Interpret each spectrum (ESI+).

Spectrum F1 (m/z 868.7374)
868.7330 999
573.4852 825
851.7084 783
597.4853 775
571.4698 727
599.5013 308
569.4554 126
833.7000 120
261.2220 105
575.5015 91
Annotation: [M+NH4]+ of TG 52:6, C55H94O6 (rule-based lipid annotation). Retention 586 s.
Assigned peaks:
m/z 261.2220 C18H29O+
m/z 569.4554 C37H61O4+
m/z 571.4698 C37H63O4+
m/z 573.4852 C37H65O4+
m/z 575.5015 C37H67O4+
m/z 597.4853 C39H65O4+
m/z 599.5013 C39H67O4+
m/z 833.7000 C55H93O5+ (loss of H2O + NH3)
m/z 851.7084 C55H95O6+ (loss of NH3)
m/z 868.7330 C55H98NO6+ (precursor)

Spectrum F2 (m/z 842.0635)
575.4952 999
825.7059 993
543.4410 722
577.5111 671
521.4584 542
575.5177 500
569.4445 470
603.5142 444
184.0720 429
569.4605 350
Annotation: No confident match or formula. Retention 595 s.

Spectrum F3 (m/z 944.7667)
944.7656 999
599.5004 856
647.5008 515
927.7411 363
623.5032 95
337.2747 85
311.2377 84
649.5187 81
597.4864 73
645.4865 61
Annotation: Lipid: TG 58:10 (C61H98O6, [M+NH4]+). Retention 591 s.
Assigned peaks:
m/z 311.2377 C22H31O+
m/z 337.2747 C21H37O3+
m/z 597.4864 C39H65O4+
m/z 623.5032 C41H67O4+
m/z 645.4865 C43H65O4+
m/z 647.5008 C43H67O4+
m/z 649.5187 C43H69O4+
m/z 927.7411 C61H99O6+ (loss of NH3)
m/z 944.7656 C61H102NO6+ (precursor)

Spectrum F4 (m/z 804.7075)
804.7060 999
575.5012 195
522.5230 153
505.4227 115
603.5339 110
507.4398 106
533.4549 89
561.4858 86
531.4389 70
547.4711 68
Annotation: Ion formula C50H94NO6+; adduct and structure open. (p = 0.98). Retention 585 s.
Assigned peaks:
m/z 507.4398 C32H59O4+
m/z 522.5230 C34H68NO2+
m/z 531.4389 C34H59O4+
m/z 533.4549 C34H61O4+
m/z 547.4711 C35H63O4+
m/z 561.4858 C36H65O4+
m/z 575.5012 C37H67O4+
m/z 603.5339 C39H71O4+
m/z 804.7060 C50H94NO6+ (precursor)

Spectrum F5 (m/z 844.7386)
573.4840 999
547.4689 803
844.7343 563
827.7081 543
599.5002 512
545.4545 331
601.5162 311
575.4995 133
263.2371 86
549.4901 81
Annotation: triacylglycerol; TG 50:4; C53H94O6; [M+NH4]+. Retention 593 s.
Assigned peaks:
m/z 263.2371 C18H31O+
m/z 545.4545 C35H61O4+
m/z 549.4901 C35H65O4+
m/z 844.7343 C53H98NO6+ (precursor)

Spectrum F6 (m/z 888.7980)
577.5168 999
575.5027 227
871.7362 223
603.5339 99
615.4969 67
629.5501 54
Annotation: triacylglycerol; TG 53:3; C56H102O6; [M+NH4]+. Only the total of carbons and double bonds is known. Retention 594 s.
Assigned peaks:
m/z 575.5027 C37H67O4+
m/z 577.5168 C37H69O4+
m/z 603.5339 C39H71O4+
m/z 629.5501 C41H73O4+

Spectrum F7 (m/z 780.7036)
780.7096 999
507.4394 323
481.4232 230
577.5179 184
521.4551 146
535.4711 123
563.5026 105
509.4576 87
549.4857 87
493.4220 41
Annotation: Lipid: TG 45:1 (C48H90O6, [M+NH4]+). Retention 595 s.
Assigned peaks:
m/z 481.4232 C30H57O4+
m/z 507.4394 C32H59O4+
m/z 509.4576 C32H61O4+
m/z 521.4551 C33H61O4+
m/z 535.4711 C34H63O4+
m/z 549.4857 C35H65O4+
m/z 563.5026 C36H67O4+
m/z 577.5179 C37H69O4+
m/z 780.7096 C48H94NO6+ (precursor)

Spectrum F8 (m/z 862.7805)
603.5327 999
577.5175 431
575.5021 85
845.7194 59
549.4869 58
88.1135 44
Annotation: Lipid: TG 51:2 (C54H100O6, [M+NH4]+). Retention 590 s.
Assigned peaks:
m/z 549.4869 C35H65O4+
m/z 575.5021 C37H67O4+
m/z 577.5175 C37H69O4+
m/z 603.5327 C39H71O4+

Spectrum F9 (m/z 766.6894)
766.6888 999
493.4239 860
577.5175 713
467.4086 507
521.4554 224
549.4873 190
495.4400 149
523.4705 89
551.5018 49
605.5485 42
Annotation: triacylglycerol; TG 44:1; C47H88O6; [M+NH4]+. Retention 587 s.
Assigned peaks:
m/z 467.4086 C29H55O4+
m/z 493.4239 C31H57O4+
m/z 495.4400 C31H59O4+
m/z 521.4554 C33H61O4+
m/z 523.4705 C33H63O4+
m/z 549.4873 C35H65O4+
m/z 551.5018 C35H67O4+
m/z 577.5175 C37H69O4+ (loss of C10H23NO2)
m/z 605.5485 C39H73O4+ (loss of C8H19NO2)
m/z 766.6888 C47H92NO6+ (precursor)

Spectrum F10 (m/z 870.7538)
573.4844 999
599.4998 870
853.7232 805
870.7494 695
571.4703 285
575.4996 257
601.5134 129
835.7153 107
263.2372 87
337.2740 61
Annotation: The ion is best explained as C55H100NO6+. Retention 595 s.
Assigned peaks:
m/z 263.2372 C18H31O+
m/z 337.2740 C21H37O3+
m/z 571.4703 C37H63O4+
m/z 835.7153 C55H95O5+ (loss of H2O + NH3)
m/z 870.7494 C55H100NO6+ (precursor)

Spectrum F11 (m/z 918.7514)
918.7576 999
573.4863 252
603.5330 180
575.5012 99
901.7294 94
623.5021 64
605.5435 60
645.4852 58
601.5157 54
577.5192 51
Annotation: Lipid: TG 56:9 (C59H96O6, [M+NH4]+). Retention 596 s.
Assigned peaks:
m/z 573.4863 C37H65O4+
m/z 575.5012 C37H67O4+
m/z 577.5192 C37H69O4+
m/z 603.5330 C39H71O4+
m/z 623.5021 C41H67O4+
m/z 645.4852 C43H65O4+
m/z 901.7294 C59H97O6+ (loss of NH3)
m/z 918.7576 C59H100NO6+ (precursor)

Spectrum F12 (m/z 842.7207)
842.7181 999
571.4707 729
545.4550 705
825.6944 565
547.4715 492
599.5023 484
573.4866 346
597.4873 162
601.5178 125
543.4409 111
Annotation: triacylglycerol; TG 50:5; C53H92O6; [M+NH4]+. Retention 580 s.
Assigned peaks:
m/z 543.4409 C35H59O4+
m/z 545.4550 C35H61O4+
m/z 547.4715 C35H63O4+
m/z 571.4707 C37H63O4+
m/z 573.4866 C37H65O4+
m/z 597.4873 C39H65O4+
m/z 599.5023 C39H67O4+
m/z 601.5178 C39H69O4+
m/z 825.6944 C53H93O6+ (loss of NH3)
m/z 842.7181 C53H96NO6+ (precursor)

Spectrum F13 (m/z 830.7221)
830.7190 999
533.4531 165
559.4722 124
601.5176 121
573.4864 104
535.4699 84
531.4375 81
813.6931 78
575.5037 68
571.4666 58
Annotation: Lipid: TG 49:4 (C52H92O6, [M+NH4]+). Retention 588 s.
Assigned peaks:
m/z 535.4699 C34H63O4+
m/z 559.4722 C36H63O4+
m/z 573.4864 C37H65O4+
m/z 575.5037 C37H67O4+
m/z 601.5176 C39H69O4+
m/z 813.6931 C52H93O6+ (loss of NH3)
m/z 830.7190 C52H96NO6+ (precursor)

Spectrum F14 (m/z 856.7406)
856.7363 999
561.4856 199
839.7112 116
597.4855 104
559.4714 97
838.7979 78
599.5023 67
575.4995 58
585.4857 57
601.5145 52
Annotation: triacylglycerol; TG 51:5; C54H94O6; [M+NH4]+. Retention 593 s.
Assigned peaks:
m/z 559.4714 C36H63O4+
m/z 561.4856 C36H65O4+
m/z 585.4857 C38H65O4+
m/z 597.4855 C39H65O4+
m/z 599.5023 C39H67O4+
m/z 839.7112 C54H95O6+ (loss of NH3)
m/z 856.7363 C54H98NO6+ (precursor)

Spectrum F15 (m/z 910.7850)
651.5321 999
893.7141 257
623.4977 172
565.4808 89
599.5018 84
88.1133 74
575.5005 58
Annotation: Lipid: TG 55:6 (C58H100O6, [M+NH4]+). Retention 583 s.
Assigned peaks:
m/z 88.1133 C5H14N+
m/z 565.4808 C35H65O5+
m/z 599.5018 C39H67O4+
m/z 651.5321 C43H71O4+

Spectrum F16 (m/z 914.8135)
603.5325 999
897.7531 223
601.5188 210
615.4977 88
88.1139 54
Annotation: Ion C58H108NO6+, likely [M+NH4]+ of C58H104O6; structure open. (p = 0.99). Retention 596 s.
Assigned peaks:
m/z 601.5188 C39H69O4+
m/z 603.5325 C39H71O4+
m/z 615.4977 C39H67O5+

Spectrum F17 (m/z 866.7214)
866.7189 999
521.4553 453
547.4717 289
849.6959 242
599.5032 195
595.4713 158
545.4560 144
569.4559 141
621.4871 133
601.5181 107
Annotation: Lipid: TG 52:7 (C55H92O6, [M+NH4]+). Retention 580 s.
Assigned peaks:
m/z 521.4553 C33H61O4+
m/z 545.4560 C35H61O4+
m/z 547.4717 C35H63O4+
m/z 569.4559 C37H61O4+
m/z 595.4713 C39H63O4+
m/z 599.5032 C39H67O4+
m/z 601.5181 C39H69O4+
m/z 621.4871 C41H65O4+
m/z 849.6959 C55H93O6+ (loss of NH3)
m/z 866.7189 C55H96NO6+ (precursor)

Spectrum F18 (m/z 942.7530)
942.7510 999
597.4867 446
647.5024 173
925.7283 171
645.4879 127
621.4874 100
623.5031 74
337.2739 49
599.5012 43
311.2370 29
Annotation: [M+NH4]+ of TG 58:11, C61H96O6 (rule-based lipid annotation). Retention 582 s.
Assigned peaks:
m/z 311.2370 C22H31O+
m/z 337.2739 C21H37O3+
m/z 597.4867 C39H65O4+
m/z 599.5012 C39H67O4+
m/z 621.4874 C41H65O4+
m/z 623.5031 C41H67O4+
m/z 645.4879 C43H65O4+
m/z 647.5024 C43H67O4+
m/z 925.7283 C61H97O6+ (loss of NH3)
m/z 942.7510 C61H100NO6+ (precursor)

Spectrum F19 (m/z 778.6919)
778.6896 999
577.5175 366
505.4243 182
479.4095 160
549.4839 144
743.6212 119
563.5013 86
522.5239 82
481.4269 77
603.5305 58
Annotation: Ion formula C48H92NO6+; adduct and structure open. Likely class: Glycerolipids. (p = 1.00). Retention 583 s.
Assigned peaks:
m/z 479.4095 C30H55O4+
m/z 481.4269 C30H57O4+
m/z 505.4243 C32H57O4+
m/z 522.5239 C34H68NO2+
m/z 563.5013 C36H67O4+
m/z 577.5175 C37H69O4+
m/z 778.6896 C48H92NO6+ (precursor)

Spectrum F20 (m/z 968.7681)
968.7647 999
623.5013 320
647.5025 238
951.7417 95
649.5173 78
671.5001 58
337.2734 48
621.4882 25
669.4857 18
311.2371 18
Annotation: Lipid: TG 60:12 (C63H98O6, [M+NH4]+). Retention 589 s.
Assigned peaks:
m/z 311.2371 C22H31O+
m/z 337.2734 C21H37O3+
m/z 621.4882 C41H65O4+
m/z 623.5013 C41H67O4+
m/z 647.5025 C43H67O4+
m/z 649.5173 C43H69O4+
m/z 669.4857 C45H65O4+
m/z 951.7417 C63H99O6+ (loss of NH3)
m/z 968.7647 C63H102NO6+ (precursor)

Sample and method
Method: positive mode
Run type: pooled QC
Study: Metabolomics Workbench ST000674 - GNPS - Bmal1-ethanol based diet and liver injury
